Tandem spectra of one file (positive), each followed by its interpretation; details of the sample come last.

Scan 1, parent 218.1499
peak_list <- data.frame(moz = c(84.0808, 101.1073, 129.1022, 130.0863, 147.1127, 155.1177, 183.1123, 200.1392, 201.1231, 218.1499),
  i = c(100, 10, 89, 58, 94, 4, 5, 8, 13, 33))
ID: Composition C9H20N3O3+; not identified further. Estimated probability 1.00. Retention 32 s.
Peak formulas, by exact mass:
  218.1499: precursor
  201.1231: C9H17N2O3+
  200.1392: C9H18N3O2+
  183.1123: C9H15N2O2+
  147.1127: C6H15N2O2+
  130.0863: C6H12NO2+
  129.1022: C6H13N2O+
  101.1073: C5H13N2+
  84.0808: C5H10N+

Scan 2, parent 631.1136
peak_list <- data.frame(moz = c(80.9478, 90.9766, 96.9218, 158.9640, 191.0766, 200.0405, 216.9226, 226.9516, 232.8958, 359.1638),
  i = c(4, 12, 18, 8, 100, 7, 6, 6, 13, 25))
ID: Unassigned. Retention 35 s.

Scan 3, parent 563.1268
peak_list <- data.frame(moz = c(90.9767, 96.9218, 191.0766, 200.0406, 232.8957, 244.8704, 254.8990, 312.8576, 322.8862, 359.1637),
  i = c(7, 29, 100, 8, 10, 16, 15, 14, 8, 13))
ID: No confident match or formula. Retention 35 s.

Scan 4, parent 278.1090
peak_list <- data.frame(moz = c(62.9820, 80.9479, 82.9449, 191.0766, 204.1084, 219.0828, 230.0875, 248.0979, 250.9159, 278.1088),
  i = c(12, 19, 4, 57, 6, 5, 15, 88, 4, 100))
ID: Unknown. Retention 35 s.

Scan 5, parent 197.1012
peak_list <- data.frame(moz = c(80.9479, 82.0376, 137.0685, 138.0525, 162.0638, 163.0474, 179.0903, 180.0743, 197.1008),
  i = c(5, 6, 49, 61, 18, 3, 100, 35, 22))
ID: Neutral formula C6H14N4O2 ([M+Na]+); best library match Arginine, SMILES N=C(N)NCCCC(N)C(=O)O. Retention 36 s.
Peak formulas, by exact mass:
  197.1008: precursor
  180.0743: C6H11N3NaO2+
  179.0903: C6H12N4NaO+
  138.0525: C5H9NNaO2+
  137.0685: C5H10N2NaO+

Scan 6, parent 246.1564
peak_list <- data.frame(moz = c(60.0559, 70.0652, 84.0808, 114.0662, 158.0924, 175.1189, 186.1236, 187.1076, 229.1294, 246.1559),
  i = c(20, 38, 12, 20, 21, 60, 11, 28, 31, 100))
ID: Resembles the [M+H]+ spectrum of 2-(2-amino-5-carbamimidamidopentanamido)-3-methylpentanoic acid (CCC(C)C(NC(=O)C(N)CCCN=C(N)N)C(=O)O, m/z 288.2030); the precursor differs by -C3H6. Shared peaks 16, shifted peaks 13. Ion C9H20N5O3+, neutral C9H19N5O3. The scaffold is a hypothesis. Retention 36 s.
Peak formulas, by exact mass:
  246.1559: precursor
  229.1294: C9H17N4O3+
  187.1076: C8H15N2O3+
  186.1236: C8H16N3O2+
  175.1189: C6H15N4O2+
  158.0924: C6H12N3O2+
  114.0662: C4H8N3O+
  84.0808: C5H10N+
  70.0652: C4H8N+

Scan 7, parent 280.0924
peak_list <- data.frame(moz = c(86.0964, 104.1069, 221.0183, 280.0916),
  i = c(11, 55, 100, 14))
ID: C8H20NO6P, seen as [M+Na]+; assigned to Glycero-3-phosphocholine, C[N+](C)(C)CCOP(=O)([O-])OCC(O)CO. Estimated probability 0.98. Retention 36 s.
Candidates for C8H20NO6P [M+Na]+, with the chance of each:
  Glycero-3-phosphocholine, C[N+](C)(C)CCOP(=O)([O-])OCC(O)CO 0.98
  other 0.02
Peak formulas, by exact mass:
  280.0916: precursor
  221.0183: C5H11NaO6P+ (*CCOP(=O)([O-])OCC(O)CO)
  104.1069: C5H14NO+ choline
  86.0964: C5H12N+

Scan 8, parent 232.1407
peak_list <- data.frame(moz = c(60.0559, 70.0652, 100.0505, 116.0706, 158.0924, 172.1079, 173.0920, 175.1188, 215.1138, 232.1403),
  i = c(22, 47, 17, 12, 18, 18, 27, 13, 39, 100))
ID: Composition C8H18N5O3+; not identified further. Likely class: Carboxylic acids and derivatives. Estimated probability 1.00. Retention 37 s.
Peak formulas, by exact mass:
  232.1403: precursor
  215.1138: C8H15N4O3+
  175.1188: C6H15N4O2+
  173.0920: C7H13N2O3+
  172.1079: C7H14N3O2+
  158.0924: C6H12N3O2+
  116.0706: C5H10NO2+
  100.0505: C3H6N3O+
  70.0652: C4H8N+

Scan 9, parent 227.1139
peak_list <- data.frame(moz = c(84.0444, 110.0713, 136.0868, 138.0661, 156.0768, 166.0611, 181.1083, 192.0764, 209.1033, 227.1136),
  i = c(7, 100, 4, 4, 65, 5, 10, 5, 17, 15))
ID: Composition C9H15N4O3+; not identified further. Likely class: Carboxylic acids and derivatives. Estimated probability 1.00. Retention 37 s.
Peak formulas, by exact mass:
  227.1136: precursor
  209.1033: C9H13N4O2+
  192.0764: C9H10N3O2+
  181.1083: C8H13N4O+
  166.0611: C7H8N3O2+
  156.0768: C6H10N3O2+
  136.0868: C7H10N3+
  110.0713: C5H8N3+
  84.0444: C4H6NO+

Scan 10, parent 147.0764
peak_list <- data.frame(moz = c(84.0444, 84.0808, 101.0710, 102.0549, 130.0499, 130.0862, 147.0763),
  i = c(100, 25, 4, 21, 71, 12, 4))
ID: Neutral formula C5H10N2O3 ([M+H]+); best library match Glutamine, SMILES NC(=O)CCC(N)C(=O)O. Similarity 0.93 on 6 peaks. Retention 38 s.
Peak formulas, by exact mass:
  147.0763: precursor
  130.0499: C5H8NO3+
  102.0549: C4H8NO2+
  101.0710: C4H9N2O+
  84.0444: C4H6NO+

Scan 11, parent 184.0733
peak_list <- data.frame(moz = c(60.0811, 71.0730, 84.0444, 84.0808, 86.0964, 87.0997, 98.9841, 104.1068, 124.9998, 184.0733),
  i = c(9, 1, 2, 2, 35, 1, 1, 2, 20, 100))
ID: Putatively Phosphocholine (C5H15NO4P, [M]+): C[N+](C)(C)CCOP(=O)(O)O Isomers are not excluded. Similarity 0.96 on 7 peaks. Retention 38 s.
Peak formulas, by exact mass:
  184.0733: precursor
  124.9998: C2H6O4P+
  104.1068: C5H14NO+ choline
  98.9841: H4O4P+
  86.0964: C5H12N+
  60.0811: C3H10N+ protonated trimethylamine

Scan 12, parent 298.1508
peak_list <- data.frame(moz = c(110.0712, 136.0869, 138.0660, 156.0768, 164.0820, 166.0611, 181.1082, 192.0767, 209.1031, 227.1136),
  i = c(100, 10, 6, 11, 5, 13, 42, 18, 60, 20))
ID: Ion C12H20N5O4+, likely [M+H]+ of C12H19N5O4; structure open. Estimated probability 0.94. Retention 38 s.
Candidates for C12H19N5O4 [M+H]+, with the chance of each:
  CC(NC(=O)C(C)NC(=O)C(N)Cc1cnc[nH]1)C(=O)O 0.20
  CC(N)C(=O)NC(Cc1cnc[nH]1)C(=O)NC(C)C(=O)O 0.04
  other 0.76
Peak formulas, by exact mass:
  227.1136: C9H15N4O3+
  209.1031: C9H13N4O2+
  192.0767: C9H10N3O2+
  181.1082: C8H13N4O+
  166.0611: C7H8N3O2+
  164.0820: C8H10N3O+
  156.0768: C6H10N3O2+
  138.0660: C6H8N3O+
  136.0869: C7H10N3+
  110.0712: C5H8N3+

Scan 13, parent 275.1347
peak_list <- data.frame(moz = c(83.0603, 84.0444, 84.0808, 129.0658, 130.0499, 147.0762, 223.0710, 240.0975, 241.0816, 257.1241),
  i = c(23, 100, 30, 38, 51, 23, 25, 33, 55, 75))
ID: Ion C10H19N4O5+, likely [M+H]+ of C10H18N4O5; structure open. Estimated probability 0.98. Retention 39 s.
Candidates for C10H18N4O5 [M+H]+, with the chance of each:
  H-Gln-Gln-OH, NC(=O)CCC(N)C(=O)NC(CCC(N)=O)C(=O)O 0.42
  other 0.58
Peak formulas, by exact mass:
  257.1241: C10H17N4O4+
  240.0975: C10H14N3O4+
  147.0762: C5H11N2O3+
  130.0499: C5H8NO3+
  129.0658: C5H9N2O2+
  84.0808: C5H10N+
  84.0444: C4H6NO+
  83.0603: C4H7N2+

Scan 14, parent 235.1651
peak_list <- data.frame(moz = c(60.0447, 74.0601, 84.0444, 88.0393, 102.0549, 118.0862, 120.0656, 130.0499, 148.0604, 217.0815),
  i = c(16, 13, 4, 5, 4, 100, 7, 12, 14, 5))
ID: Composition C10H23N2O4+; not identified further. Estimated probability 1.00. Retention 39 s.
Peak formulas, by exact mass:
  148.0604: C5H10NO4+
  120.0656: C4H10NO3+
  118.0862: C5H12NO2+
  88.0393: C3H6NO2+
  84.0444: C4H6NO+
  74.0601: C3H8NO+
  60.0447: C2H6NO+

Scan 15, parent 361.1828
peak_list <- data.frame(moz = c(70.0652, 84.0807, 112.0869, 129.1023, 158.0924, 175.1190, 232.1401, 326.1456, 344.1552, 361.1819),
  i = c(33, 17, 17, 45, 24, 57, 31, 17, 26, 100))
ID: Ion C13H25N6O6+, likely [M+H]+ of C13H24N6O6; structure open. Estimated probability 0.95. Retention 39 s.
Peak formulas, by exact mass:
  361.1819: precursor
  326.1456: C13H20N5O5+
  232.1401: C8H18N5O3+
  175.1190: C6H15N4O2+
  158.0924: C6H12N3O2+
  129.1023: C6H13N2O+
  112.0869: C5H10N3+
  84.0807: C5H10N+
  70.0652: C4H8N+

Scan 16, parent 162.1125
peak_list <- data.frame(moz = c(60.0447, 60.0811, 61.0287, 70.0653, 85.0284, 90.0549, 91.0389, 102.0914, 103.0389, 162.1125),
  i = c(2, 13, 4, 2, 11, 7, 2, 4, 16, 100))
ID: Composition C7H16NO3+; not identified further. Estimated probability 1.00. Retention 39 s.
Peak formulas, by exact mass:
  162.1125: precursor
  103.0389: C4H7O3+
  102.0914: C5H12NO+
  91.0389: C3H7O3+
  90.0549: C3H8NO2+
  85.0284: C4H5O2+
  70.0653: C4H8N+
  61.0287: C2H5O2+
  60.0811: C3H10N+
  60.0447: C2H6NO+

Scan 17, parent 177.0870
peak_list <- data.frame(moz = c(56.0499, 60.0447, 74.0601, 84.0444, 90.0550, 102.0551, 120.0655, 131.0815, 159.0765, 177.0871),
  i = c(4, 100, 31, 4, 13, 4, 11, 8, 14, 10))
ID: Composition C6H13N2O4+; not identified further. Likely class: Carboxylic acids and derivatives. Estimated probability 1.00. Retention 40 s.
Peak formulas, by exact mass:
  177.0871: precursor
  159.0765: C6H11N2O3+
  131.0815: C5H11N2O2+
  120.0655: C4H10NO3+
  102.0551: C4H8NO2+
  90.0550: C3H8NO2+
  74.0601: C3H8NO+
  60.0447: C2H6NO+

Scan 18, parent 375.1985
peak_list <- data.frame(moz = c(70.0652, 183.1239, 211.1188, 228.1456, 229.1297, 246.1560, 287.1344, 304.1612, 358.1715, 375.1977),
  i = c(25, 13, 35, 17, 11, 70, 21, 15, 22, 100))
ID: Ion C14H27N6O6+, likely [M+H]+ of C14H26N6O6; structure open. Estimated probability 0.99. Retention 40 s.
Candidates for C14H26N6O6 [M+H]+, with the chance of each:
  Ala-Arg-Glu, CC(N)C(=O)NC(CCCN=C(N)N)C(=O)NC(CCC(=O)O)C(=O)O 0.44
  other 0.56
Peak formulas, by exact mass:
  375.1977: precursor
  358.1715: C14H24N5O6+
  304.1612: C11H22N5O5+
  287.1344: C11H19N4O5+
  246.1560: C9H20N5O3+
  229.1297: C9H17N4O3+
  228.1456: C9H18N5O2+
  211.1188: C9H15N4O2+
  183.1239: C8H15N4O+
  70.0652: C4H8N+

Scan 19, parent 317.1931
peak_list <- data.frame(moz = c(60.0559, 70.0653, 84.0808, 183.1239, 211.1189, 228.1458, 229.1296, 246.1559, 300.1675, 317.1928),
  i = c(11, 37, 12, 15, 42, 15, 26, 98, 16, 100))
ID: Ion C12H25N6O4+, likely [M+H]+ of C12H24N6O4; structure open. Estimated probability 0.98. Retention 40 s.
Peak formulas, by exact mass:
  317.1928: precursor
  300.1675: C12H22N5O4+
  246.1559: C9H20N5O3+
  229.1296: C9H17N4O3+
  228.1458: C9H18N5O2+
  211.1189: C9H15N4O2+
  183.1239: C8H15N4O+
  84.0808: C5H10N+
  70.0653: C4H8N+

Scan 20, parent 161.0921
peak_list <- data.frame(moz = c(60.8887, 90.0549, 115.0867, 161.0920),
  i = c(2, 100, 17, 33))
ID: Ion C6H13N2O3+, likely [M+H]+ of C6H12N2O3; structure open. Estimated probability 0.99. Retention 40 s.
Candidates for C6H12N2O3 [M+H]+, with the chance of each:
  alanyl-L-alanine, CC(N)C(=O)NC(C)C(=O)O 0.47
  other 0.53
Peak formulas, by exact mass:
  161.0920: precursor
  115.0867: C5H11N2O+
  90.0549: C3H8NO2+

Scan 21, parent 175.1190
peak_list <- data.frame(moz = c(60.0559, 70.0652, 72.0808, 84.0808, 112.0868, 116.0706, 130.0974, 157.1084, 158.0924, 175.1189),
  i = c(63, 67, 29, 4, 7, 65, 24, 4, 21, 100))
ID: Arginine, C6H14N4O2, [M+H]+, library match (level 2). SMILES N=C(N)NCCCC(N)C(=O)O. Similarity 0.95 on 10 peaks. Co-elutes with scan 15, which gives this ion as a fragment: possibly formed in the source. Retention 41 s.
Peak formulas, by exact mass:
  175.1189: precursor
  158.0924: C6H12N3O2+
  157.1084: C6H13N4O+
  130.0974: C5H12N3O+
  116.0706: C5H10NO2+ (*CCCC(N)C(=O)O)
  112.0868: C5H10N3+
  72.0808: C4H10N+
  70.0652: C4H8N+

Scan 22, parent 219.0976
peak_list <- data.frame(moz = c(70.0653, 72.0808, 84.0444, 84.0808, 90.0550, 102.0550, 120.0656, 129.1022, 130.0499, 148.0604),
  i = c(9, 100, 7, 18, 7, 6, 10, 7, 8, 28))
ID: Ion C8H15N2O5+, likely [M+H]+ of C8H14N2O5; structure open. Estimated probability 0.99. Retention 41 s.
Candidates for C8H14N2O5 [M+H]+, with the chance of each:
  Alanine glutamate, CC(N)C(=O)NC(CCC(=O)O)C(=O)O 0.47
  other 0.53
Peak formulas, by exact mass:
  148.0604: C5H10NO4+
  130.0499: C5H8NO3+
  129.1022: C6H13N2O+
  120.0656: C4H10NO3+
  102.0550: C4H8NO2+
  90.0550: C3H8NO2+
  84.0808: C5H10N+
  84.0444: C4H6NO+
  72.0808: C4H10N+
  70.0653: C4H8N+

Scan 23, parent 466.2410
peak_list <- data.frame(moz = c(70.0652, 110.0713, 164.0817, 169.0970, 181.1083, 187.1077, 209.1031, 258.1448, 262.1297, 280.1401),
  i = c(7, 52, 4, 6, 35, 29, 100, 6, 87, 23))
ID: Ion C20H32N7O6+, likely [M+H]+ of C20H31N7O6; structure open. Likely class: Polypeptides. Estimated probability 0.96. Retention 42 s.
Candidates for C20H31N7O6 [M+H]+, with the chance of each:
  CC(N)C(=O)NC(Cc1cnc[nH]1)C(=O)NC(C)C(=O)N1CCCC1C(=O)NC(C)C(=O)O (in silico) 0.20
  other 0.80
Peak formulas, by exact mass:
  280.1401: C12H18N5O3+
  262.1297: C12H16N5O2+
  258.1448: C11H20N3O4+
  209.1031: C9H13N4O2+
  187.1077: C8H15N2O3+
  181.1083: C8H13N4O+
  169.0970: C8H13N2O2+
  110.0713: C5H8N3+
  70.0652: C4H8N+

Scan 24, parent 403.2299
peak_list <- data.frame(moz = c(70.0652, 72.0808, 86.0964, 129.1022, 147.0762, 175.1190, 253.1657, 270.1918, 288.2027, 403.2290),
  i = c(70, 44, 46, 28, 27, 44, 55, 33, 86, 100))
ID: Ion C16H31N6O6+, likely [M+H]+ of C16H30N6O6; structure open. Estimated probability 0.79. Retention 42 s.
Candidates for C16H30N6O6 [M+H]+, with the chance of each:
  Asp-Ile-Arg, CCC(C)C(NC(=O)C(N)CC(=O)O)C(=O)NC(CCCN=C(N)N)C(=O)O 0.21
  aspartylleucylarginine, CC(C)CC(NC(=O)C(N)CC(=O)O)C(=O)NC(CCCN=C(N)N)C(=O)O 0.14
  leucylaspartylarginine, CC(C)CC(N)C(=O)NC(CC(=O)O)C(=O)NC(CCCN=C(N)N)C(=O)O 0.05
  Asp-Arg-Ile, CCC(C)C(NC(=O)C(CCCN=C(N)N)NC(=O)C(N)CC(=O)O)C(=O)O 0.04
  Arg-Ile-Asp, CCC(C)C(NC(=O)C(N)CCCN=C(N)N)C(=O)NC(CC(=O)O)C(=O)O 0.03
  other 0.53
Peak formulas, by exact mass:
  403.2290: precursor
  288.2027: C12H26N5O3+
  270.1918: C12H24N5O2+
  253.1657: C12H21N4O2+
  175.1190: C6H15N4O2+
  147.0762: C5H11N2O3+
  129.1022: C6H13N2O+
  86.0964: C5H12N+
  72.0808: C4H10N+
  70.0652: C4H8N+

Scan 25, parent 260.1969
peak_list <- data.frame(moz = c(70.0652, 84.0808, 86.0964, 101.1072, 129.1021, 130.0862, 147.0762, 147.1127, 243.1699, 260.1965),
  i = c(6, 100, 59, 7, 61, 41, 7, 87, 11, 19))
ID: [M+H]+ of C12H25N3O3: H-Lys-Leu-OH, CC(C)CC(NC(=O)C(N)CCCCN)C(=O)O, or an isomer much like it. Estimated probability 0.92. Retention 42 s.
Candidates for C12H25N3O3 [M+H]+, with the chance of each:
  H-Lys-Leu-OH, CC(C)CC(NC(=O)C(N)CCCCN)C(=O)O 0.28
  Lysyl-Isoleucine, CCC(C)C(NC(=O)C(N)CCCCN)C(=O)O 0.04
  other 0.68
Peak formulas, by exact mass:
  260.1965: precursor
  243.1699: C12H23N2O3+
  147.1127: C6H15N2O2+
  147.0762: C5H11N2O3+
  130.0862: C6H12NO2+
  129.1021: C6H13N2O+
  101.1072: C5H13N2+
  86.0964: C5H12N+
  84.0808: C5H10N+
  70.0652: C4H8N+

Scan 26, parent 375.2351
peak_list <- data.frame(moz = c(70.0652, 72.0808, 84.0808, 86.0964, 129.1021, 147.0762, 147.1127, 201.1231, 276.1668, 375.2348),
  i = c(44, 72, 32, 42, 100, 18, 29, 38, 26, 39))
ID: Ion C15H31N6O5+, likely [M+H]+ of C15H30N6O5; structure open. Estimated probability 0.88. Retention 42 s.
Peak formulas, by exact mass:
  375.2348: precursor
  276.1668: C10H22N5O4+
  201.1231: C9H17N2O3+
  147.1127: C6H15N2O2+
  147.0762: C5H11N2O3+
  129.1021: C6H13N2O+
  86.0964: C5H12N+
  84.0808: C5H10N+
  72.0808: C4H10N+
  70.0652: C4H8N+

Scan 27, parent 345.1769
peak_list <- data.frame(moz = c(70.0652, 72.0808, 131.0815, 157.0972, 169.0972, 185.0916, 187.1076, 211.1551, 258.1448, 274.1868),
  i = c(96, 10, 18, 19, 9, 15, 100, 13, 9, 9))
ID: Ion C14H25N4O6+, likely [M+H]+ of C14H24N4O6; structure open. Estimated probability 0.94. Retention 43 s.
Candidates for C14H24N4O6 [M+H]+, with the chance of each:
  CC(NC(=O)C1CCCN1C(=O)C(NC(=O)CN)C(C)O)C(=O)O (in silico) 0.13
  CC(NC(=O)C1CCCN1C(=O)C(C)NC(=O)C(N)CO)C(=O)O (in silico) 0.05
  CC(N)C(=O)NC(CO)C(=O)N1CCCC1C(=O)NC(C)C(=O)O (in silico) 0.03
  other 0.79
Peak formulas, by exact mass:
  258.1448: C11H20N3O4+
  211.1551: C10H19N4O+
  187.1076: C8H15N2O3+
  185.0916: C8H13N2O3+
  169.0972: C8H13N2O2+
  157.0972: C7H13N2O2+
  131.0815: C5H11N2O2+
  72.0808: C4H10N+
  70.0652: C4H8N+

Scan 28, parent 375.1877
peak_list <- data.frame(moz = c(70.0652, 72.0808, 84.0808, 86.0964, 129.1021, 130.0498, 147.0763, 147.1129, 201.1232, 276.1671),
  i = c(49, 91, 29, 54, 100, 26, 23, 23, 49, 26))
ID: Ion C15H27N4O7+, likely [M+H]+ of C15H26N4O7; structure open. Likely class: Polypeptides. Estimated probability 0.95. Retention 43 s.
Peak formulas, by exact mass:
  201.1232: C9H17N2O3+
  147.1129: C6H15N2O2+
  147.0763: C5H11N2O3+
  130.0498: C5H8NO3+
  129.1021: C6H13N2O+
  86.0964: C5H12N+
  84.0808: C5H10N+
  72.0808: C4H10N+
  70.0652: C4H8N+

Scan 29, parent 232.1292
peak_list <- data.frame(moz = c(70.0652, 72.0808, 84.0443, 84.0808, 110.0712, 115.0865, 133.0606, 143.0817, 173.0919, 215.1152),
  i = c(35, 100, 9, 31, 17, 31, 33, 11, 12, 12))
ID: Ion C9H18N3O4+, likely [M+H]+ of C9H17N3O4; structure open. Likely class: Carboxylic acids and derivatives. Estimated probability 0.95. Retention 43 s.
Peak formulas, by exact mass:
  173.0919: C7H13N2O3+
  143.0817: C6H11N2O2+
  133.0606: C4H9N2O3+
  115.0865: C5H11N2O+
  110.0712: C5H8N3+
  84.0808: C5H10N+
  84.0443: C4H6NO+
  72.0808: C4H10N+
  70.0652: C4H8N+

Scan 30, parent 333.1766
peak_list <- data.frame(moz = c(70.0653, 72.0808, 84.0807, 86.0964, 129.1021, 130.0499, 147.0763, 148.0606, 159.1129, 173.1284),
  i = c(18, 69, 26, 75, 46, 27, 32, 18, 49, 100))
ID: Ion C13H25N4O6+, likely [M+H]+ of C13H24N4O6; structure open. Estimated probability 0.96. Retention 44 s.
Peak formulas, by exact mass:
  173.1284: C8H17N2O2+
  159.1129: C7H15N2O2+
  148.0606: C5H10NO4+
  147.0763: C5H11N2O3+
  130.0499: C5H8NO3+
  129.1021: C6H13N2O+
  86.0964: C5H12N+
  84.0807: C5H10N+
  72.0808: C4H10N+
  70.0653: C4H8N+

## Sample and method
Organism listed for the study: Mammalia
MS platform: Q Exactive
This injection: extract: 50% methanol; method: LC-MS/MS, Q Exactive, DDA; material: in vitro digested food
Project: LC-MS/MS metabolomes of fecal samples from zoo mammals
Tags: Feces
